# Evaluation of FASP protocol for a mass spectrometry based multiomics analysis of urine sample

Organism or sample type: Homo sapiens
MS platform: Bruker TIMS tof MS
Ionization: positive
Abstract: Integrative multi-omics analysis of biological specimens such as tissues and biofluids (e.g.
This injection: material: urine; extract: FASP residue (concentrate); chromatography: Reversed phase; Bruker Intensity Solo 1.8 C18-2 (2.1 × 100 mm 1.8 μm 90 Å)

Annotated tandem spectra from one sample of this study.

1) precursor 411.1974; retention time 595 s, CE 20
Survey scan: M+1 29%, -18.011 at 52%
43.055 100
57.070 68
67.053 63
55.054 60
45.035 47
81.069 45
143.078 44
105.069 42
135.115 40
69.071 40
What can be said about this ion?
Composition C21H31O8+; not identified further. (p = 0.92).
Fragment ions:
  105.069 = C8H9+
  81.069 = C6H9+
  67.053 = C5H7+
  57.070 = C4H9+
  55.054 = C4H7+
  43.055 = C3H7+

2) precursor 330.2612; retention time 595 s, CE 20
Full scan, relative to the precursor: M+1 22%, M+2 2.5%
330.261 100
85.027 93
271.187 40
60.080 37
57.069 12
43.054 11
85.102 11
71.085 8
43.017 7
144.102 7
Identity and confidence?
Fragments are those of a acylcarnitine. Mass fits CAR 11:0, C18H35NO4, as [M+H]+. The spectrum gives chain length, not branching or attachment site.
Fragment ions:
  330.261 = C18H36NO4+ precursor
  144.102 = C7H14NO2+
  85.027 = C4H5O2+
  71.085 = C5H11+
  60.080 = C3H10N+
  57.069 = C4H9+
  43.054 = C3H7+
  43.017 = C2H3O+

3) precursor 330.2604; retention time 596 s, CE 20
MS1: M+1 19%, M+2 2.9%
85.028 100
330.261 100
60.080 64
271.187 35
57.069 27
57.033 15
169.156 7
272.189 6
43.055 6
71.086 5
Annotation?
Level 3: CAR 11:0 | C18H35NO4 | [M+H]+.
Fragment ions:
  330.261 = C18H36NO4+ precursor
  85.028 = C4H5O2+
  71.086 = C5H11+
  60.080 = C3H10N+
  57.069 = C4H9+
  57.033 = C3H5O+

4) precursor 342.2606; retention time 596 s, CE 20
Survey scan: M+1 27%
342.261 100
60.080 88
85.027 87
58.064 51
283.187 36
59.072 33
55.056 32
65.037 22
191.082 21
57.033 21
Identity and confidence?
CAR 12:1, C19H35NO4, [M+H]+; acylcarnitine by its class-specific fragments.
Fragment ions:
  342.261 = C19H36NO4+ precursor
  85.027 = C4H5O2+
  65.037 = C5H5+
  60.080 = C3H10N+
  58.064 = C3H8N+
  57.033 = C3H5O+

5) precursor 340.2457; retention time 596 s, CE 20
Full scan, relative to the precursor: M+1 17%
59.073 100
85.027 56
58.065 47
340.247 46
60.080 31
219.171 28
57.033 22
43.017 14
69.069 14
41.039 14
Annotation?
CAR 12:2, C19H33NO4, [M+H]+; acylcarnitine by its class-specific fragments.
Fragment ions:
  340.247 = C19H34NO4+ precursor
  85.027 = C4H5O2+
  69.069 = C5H9+
  60.080 = C3H10N+
  58.065 = C3H8N+
  57.033 = C3H5O+
  43.017 = C2H3O+
  41.039 = C3H5+

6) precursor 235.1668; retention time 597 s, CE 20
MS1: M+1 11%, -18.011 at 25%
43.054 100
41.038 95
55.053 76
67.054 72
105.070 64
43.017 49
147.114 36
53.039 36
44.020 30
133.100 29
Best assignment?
Precursor ion composition C15H23O2+; no structure assigned.
Fragment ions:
  133.100 = C10H13+
  105.070 = C8H9+
  67.054 = C5H7+
  55.053 = C4H7+
  53.039 = C4H5+
  43.054 = C3H7+
  43.017 = C2H3O+
  41.038 = C3H5+

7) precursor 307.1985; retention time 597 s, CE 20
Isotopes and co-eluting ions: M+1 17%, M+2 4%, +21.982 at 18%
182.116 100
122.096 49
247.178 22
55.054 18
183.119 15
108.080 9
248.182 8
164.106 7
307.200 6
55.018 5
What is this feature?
Best ion formula, uncertain: C17H27N2O3+. (p = 0.51).
Fragment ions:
  307.200 = C17H27N2O3+ precursor
  247.178 = C15H23N2O+ (loss of C2H4O2)
  182.116 = C10H16NO2+
  164.106 = C10H14NO+
  122.096 = C8H12N+
  108.080 = C7H10N+
  55.054 = C4H7+
  55.018 = C3H3O+

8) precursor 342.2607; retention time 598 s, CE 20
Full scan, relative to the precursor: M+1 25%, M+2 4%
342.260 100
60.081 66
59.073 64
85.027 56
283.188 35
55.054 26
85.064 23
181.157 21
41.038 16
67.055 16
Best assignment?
[M+H]+ of CAR 12:1, C19H35NO4 (rule-based lipid annotation).
Fragment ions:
  342.260 = C19H36NO4+ precursor
  283.188 = C16H27O4+ (loss of C3H9N)
  181.157 = C12H21O+
  85.064 = C5H9O+
  85.027 = C4H5O2+
  67.055 = C5H7+
  60.081 = C3H10N+
  55.054 = C4H7+
  41.038 = C3H5+

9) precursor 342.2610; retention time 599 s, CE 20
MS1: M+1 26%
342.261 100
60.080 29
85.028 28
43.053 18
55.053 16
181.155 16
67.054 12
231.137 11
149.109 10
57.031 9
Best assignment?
acylcarnitine; CAR 12:1; C19H35NO4; [M+H]+.
Fragment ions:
  342.261 = C19H36NO4+ precursor
  85.028 = C4H5O2+
  67.054 = C5H7+
  60.080 = C3H10N+

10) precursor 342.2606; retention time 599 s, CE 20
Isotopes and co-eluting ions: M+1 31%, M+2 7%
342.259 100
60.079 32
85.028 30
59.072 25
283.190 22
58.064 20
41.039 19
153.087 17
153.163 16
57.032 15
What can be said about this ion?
[M+H]+ of CAR 12:1, C19H35NO4 (rule-based lipid annotation).
Fragment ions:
  342.259 = C19H36NO4+ precursor
  153.163 = C11H21+
  85.028 = C4H5O2+
  41.039 = C3H5+

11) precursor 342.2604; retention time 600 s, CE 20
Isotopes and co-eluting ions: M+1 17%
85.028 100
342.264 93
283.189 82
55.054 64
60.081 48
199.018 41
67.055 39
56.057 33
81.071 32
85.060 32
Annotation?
Fragments are those of a acylcarnitine. Mass fits CAR 12:1, C19H35NO4, as [M+H]+. Double-bond position and branching are not determined.
Fragment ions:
  342.264 = C19H36NO4+ precursor
  283.189 = C16H27O4+ (loss of C3H9N)
  85.028 = C4H5O2+
  60.081 = C3H10N+
  55.054 = C4H7+

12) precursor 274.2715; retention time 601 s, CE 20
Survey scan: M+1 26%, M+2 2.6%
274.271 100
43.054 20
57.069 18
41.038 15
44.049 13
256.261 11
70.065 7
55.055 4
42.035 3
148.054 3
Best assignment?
Composition C16H36NO2+; not identified further. (p = 0.99).
Candidates, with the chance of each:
  0.13 Lauryldiethanolamine, CCCCCCCCCCCCN(CCO)CCO as [M+H]+
  0.09 Palmitic acid, CCCCCCCCCCCCCCCC(=O)O as [M+NH4]+
  0.78 other
Fragment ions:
  274.271 = C16H36NO2+ precursor
  256.261 = C16H34NO+ (loss of H2O)
  70.065 = C4H8N+
  57.069 = C4H9+
  55.055 = C4H7+
  44.049 = C2H6N+
  43.054 = C3H7+
  41.038 = C3H5+
